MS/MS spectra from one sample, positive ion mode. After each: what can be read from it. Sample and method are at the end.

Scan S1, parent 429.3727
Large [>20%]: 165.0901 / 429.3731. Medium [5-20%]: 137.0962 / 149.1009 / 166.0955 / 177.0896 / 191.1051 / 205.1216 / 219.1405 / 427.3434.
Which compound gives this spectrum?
Ion formula C29H49O2+; adduct and structure open. Class: Prenol lipids. Confidence 0.98. tR 610 s.
Fragment ions: m/z 137.0962 C9H13O+ | m/z 165.0901 C10H13O2+ | m/z 177.0896 C11H13O2+ | m/z 205.1216 C13H17O2+ | m/z 429.3731 precursor
Chance of each structure for C29H48O2 [M+H]+: Cc1c(C)c2c(c(C)c1O)CCC(C)(C=CCC(C)CCCC(C)CCCC(C)C)O2 (26%) | none of these (74%)

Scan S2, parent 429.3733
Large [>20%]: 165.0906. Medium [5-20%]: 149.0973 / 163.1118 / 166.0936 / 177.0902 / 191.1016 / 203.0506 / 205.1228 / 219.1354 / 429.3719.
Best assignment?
Ion formula C29H49O2+; adduct and structure open. Class: Prenol lipids. Confidence 0.98. tR 641 s.
Fragment ions: m/z 163.1118 C11H15O+ | m/z 165.0906 C10H13O2+ | m/z 177.0902 C11H13O2+ | m/z 205.1228 C13H17O2+ | m/z 429.3719 precursor
Chance of each structure for C29H48O2 [M+H]+: Cc1c(C)c2c(c(C)c1O)CCC(C)(C=CCC(C)CCCC(C)CCCC(C)C)O2 (26%) | none of these (74%)

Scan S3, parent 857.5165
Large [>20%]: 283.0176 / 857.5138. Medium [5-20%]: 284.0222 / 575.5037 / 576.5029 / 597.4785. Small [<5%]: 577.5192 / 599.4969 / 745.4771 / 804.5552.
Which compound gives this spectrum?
C43H79NaO13P+; most likely C43H79O13P as [M+Na]+. No structure assigned. Class: Glycerophospholipids. Confidence 0.97. tR 565 s.
Fragment ions: m/z 283.0176 C6H13NaO9P+ | m/z 857.5138 precursor

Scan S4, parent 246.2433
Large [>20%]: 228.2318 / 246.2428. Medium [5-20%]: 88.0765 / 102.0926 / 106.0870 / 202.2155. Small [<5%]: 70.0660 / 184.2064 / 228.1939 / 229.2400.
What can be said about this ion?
Ion formula C14H32NO2+; adduct and structure open. Class: Fatty Acyls. Confidence 1.00. tR 305 s.
Fragment ions: m/z 184.2064 C12H26N+ loss of C2H6O2 | m/z 202.2155 C12H28NO+ loss of C2H4O | m/z 228.2318 C14H30NO+ loss of H2O | m/z 246.2428 precursor

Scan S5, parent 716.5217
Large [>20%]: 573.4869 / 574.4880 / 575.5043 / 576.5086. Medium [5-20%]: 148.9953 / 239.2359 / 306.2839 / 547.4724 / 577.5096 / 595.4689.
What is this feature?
PE 34:2, C39H74NO8P, [M+H]+; phosphatidylethanolamine by its class-specific fragments. Only the total of carbons and double bonds is known. tR 556 s.
Fragment ions: m/z 239.2359 C16H31O+ | m/z 547.4724 C35H63O4+ loss of C4H12NO4P | m/z 573.4869 C37H65O4+ loss of C2H10NO4P | m/z 575.5043 C37H67O4+ loss of C2H8NO4P | m/z 595.4689 C32H68O7P+ loss of C7H7NO

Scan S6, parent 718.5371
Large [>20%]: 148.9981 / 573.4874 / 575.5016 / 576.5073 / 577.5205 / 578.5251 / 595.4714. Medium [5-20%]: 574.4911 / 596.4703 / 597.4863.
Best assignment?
phosphatidylethanolamine; PE 34:1; C39H76NO8P; [M+H]+. tR 625 s.
Fragment ions: m/z 573.4874 C37H65O4+ loss of C2H12NO4P | m/z 575.5016 C37H67O4+ loss of C2H10NO4P | m/z 576.5073 C33H71NO4P+ loss of C6H6O4 | m/z 577.5205 C37H69O4+ loss of C2H8NO4P | m/z 595.4714 C32H68O7P+ loss of C7H9NO | m/z 596.4703 C38H62NO4+ loss of CH15O4P | m/z 597.4863 C32H70O7P+ loss of C7H7NO

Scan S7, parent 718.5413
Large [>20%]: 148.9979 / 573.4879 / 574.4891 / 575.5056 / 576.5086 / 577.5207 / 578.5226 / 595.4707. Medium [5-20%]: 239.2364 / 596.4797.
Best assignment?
phosphatidylethanolamine; PE 34:1; C39H76NO8P; [M+H]+. Sum composition; the individual chains are not resolved. tR 595 s.
Fragment ions: m/z 239.2364 C16H31O+ | m/z 573.4879 C37H65O4+ loss of C2H12NO4P | m/z 575.5056 C37H67O4+ loss of C2H10NO4P | m/z 577.5207 C37H69O4+ loss of C2H8NO4P | m/z 595.4707 C32H68O7P+ loss of C7H9NO | m/z 596.4797 C35H67NO4P+ loss of C4H10O4

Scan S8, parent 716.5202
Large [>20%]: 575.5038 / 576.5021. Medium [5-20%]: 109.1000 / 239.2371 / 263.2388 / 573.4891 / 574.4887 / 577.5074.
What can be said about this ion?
Level 3: PE 34:2 | C39H74NO8P | [M+H]+. tR 492 s.
Fragment ions: m/z 109.1000 C8H13+ | m/z 239.2371 C16H31O+ | m/z 573.4891 C37H65O4+ loss of C2H10NO4P | m/z 575.5038 C37H67O4+ loss of C2H8NO4P

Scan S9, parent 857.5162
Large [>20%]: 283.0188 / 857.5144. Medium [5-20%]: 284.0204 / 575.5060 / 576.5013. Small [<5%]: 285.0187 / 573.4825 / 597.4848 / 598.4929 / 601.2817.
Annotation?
C43H79NaO13P+; most likely C43H79O13P as [M+Na]+. No structure assigned. Class: Glycerophospholipids. Confidence 0.98. tR 594 s.
Fragment ions: m/z 283.0188 C6H13NaO9P+ | m/z 575.5060 C37H67O4+ | m/z 857.5144 precursor

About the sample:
Mass spectrometer: maXis
Preparation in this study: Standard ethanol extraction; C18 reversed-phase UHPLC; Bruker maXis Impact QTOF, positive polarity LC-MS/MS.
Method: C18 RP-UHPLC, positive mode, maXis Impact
Run type: standard
Extract: ethanol
Data set: GFOP - Food - Plate20 fruit/veg
